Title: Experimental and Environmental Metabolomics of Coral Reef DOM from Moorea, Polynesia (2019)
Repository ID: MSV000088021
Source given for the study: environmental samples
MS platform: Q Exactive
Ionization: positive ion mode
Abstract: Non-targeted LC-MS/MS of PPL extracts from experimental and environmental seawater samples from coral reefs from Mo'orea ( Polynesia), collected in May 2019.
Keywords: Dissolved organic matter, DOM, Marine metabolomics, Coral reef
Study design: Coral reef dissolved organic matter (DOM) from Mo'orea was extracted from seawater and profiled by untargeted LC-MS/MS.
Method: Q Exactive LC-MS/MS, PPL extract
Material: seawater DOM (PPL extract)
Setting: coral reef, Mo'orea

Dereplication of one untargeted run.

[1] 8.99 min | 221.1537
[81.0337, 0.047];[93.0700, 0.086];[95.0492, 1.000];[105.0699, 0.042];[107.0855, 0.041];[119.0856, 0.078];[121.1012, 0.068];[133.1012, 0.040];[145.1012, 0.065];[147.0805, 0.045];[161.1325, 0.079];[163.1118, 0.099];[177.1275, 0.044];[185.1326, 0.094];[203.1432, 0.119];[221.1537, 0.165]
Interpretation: Ion formula C14H21O2+; adduct and structure open.
Peak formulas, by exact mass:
  221.1537 precursor
  203.1432 C14H19O+ (loss of H2O)
  185.1326 C14H17+ (loss of 2 H2O)
  177.1275 C12H17O+ (loss of C2H4O)
  163.1118 C11H15O+ (loss of C3H6O)
  161.1325 C12H17+ (loss of C2H4O2)
  147.0805 C10H11O+ (loss of C4H10O)
  145.1012 C11H13+ (loss of C3H8O2)
  133.1012 C10H13+ (loss of C4H8O2)
  119.0856 C9H11+ (loss of C5H10O2)
  107.0855 C8H11+ (loss of C6H10O2)
  105.0699 C8H9+ (loss of C6H12O2)
  95.0492 C6H7O+ (loss of C8H14O)
  93.0700 C7H9+ (loss of C7H12O2)
  81.0337 C5H5O+ (loss of C9H16O)

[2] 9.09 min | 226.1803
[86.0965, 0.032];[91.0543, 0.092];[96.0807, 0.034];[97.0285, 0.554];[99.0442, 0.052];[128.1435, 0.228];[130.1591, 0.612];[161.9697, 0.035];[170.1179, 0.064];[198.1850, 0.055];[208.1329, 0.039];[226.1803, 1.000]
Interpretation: Ion C13H24NO2+, likely [M+H]+ of C13H23NO2; structure open.
Peak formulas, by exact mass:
  226.1803 precursor
  198.1850 C12H24NO+ (loss of CO)
  170.1179 C9H16NO2+ (loss of C4H8)
  130.1591 C8H20N+ (loss of C5H4O2)
  128.1435 C8H18N+ (loss of C5H6O2)
  99.0442 C5H7O2+ (loss of C8H17N)
  97.0285 C5H5O2+ (loss of C8H19N)
  96.0807 C6H10N+ (loss of C7H14O2)
  91.0543 C7H7+ (loss of C6H17NO2)
  86.0965 C5H12N+ (loss of C8H12O2)
Candidates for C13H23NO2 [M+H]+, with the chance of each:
  0.12 CCCCN(CCCC)C(=O)C=CC(C)=O (in silico)
  0.88 other

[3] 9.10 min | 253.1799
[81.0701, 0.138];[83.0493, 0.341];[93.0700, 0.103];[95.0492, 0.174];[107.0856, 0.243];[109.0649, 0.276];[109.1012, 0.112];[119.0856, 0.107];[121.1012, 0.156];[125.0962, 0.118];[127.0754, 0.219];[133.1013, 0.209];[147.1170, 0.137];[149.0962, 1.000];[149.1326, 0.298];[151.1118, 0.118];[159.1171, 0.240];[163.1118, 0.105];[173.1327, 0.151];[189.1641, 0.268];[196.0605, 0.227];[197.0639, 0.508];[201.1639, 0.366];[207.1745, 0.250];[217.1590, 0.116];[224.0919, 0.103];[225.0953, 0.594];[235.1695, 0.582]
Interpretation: Ion formula C15H25O3+; adduct and structure open. May be an in-source fragment.
Peak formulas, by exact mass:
  235.1695 C15H23O2+ (loss of H2O)
  217.1590 C15H21O+ (loss of 2 H2O)
  207.1745 C14H23O+ (loss of CH2O2)
  189.1641 C14H21+ (loss of CH2O2 + H2O)
  173.1327 C13H17+ (loss of C2H8O3)
  163.1118 C11H15O+ (loss of C4H10O2)
  159.1171 C12H15+ (loss of C3H10O3)
  151.1118 C10H15O+ (loss of C5H10O2)
  149.1326 C11H17+ (loss of C4H8O3)
  149.0962 C10H13O+ (loss of C5H12O2)
  147.1170 C11H15+ (loss of C4H10O3)
  133.1013 C10H13+ (loss of C5H12O3)
  127.0754 C7H11O2+ (loss of C8H14O)
  125.0962 C8H13O+ (loss of C7H12O2)
  119.0856 C9H11+ (loss of C6H14O3)
  109.1012 C8H13+ (loss of C7H12O3)
  109.0649 C7H9O+ (loss of C8H16O2)
  107.0856 C8H11+ (loss of C7H14O3)
  95.0492 C6H7O+ (loss of C9H18O2)
  93.0700 C7H9+ (loss of C8H16O3)
  83.0493 C5H7O+ (loss of C10H18O2)
  81.0701 C6H9+ (loss of C9H16O3)
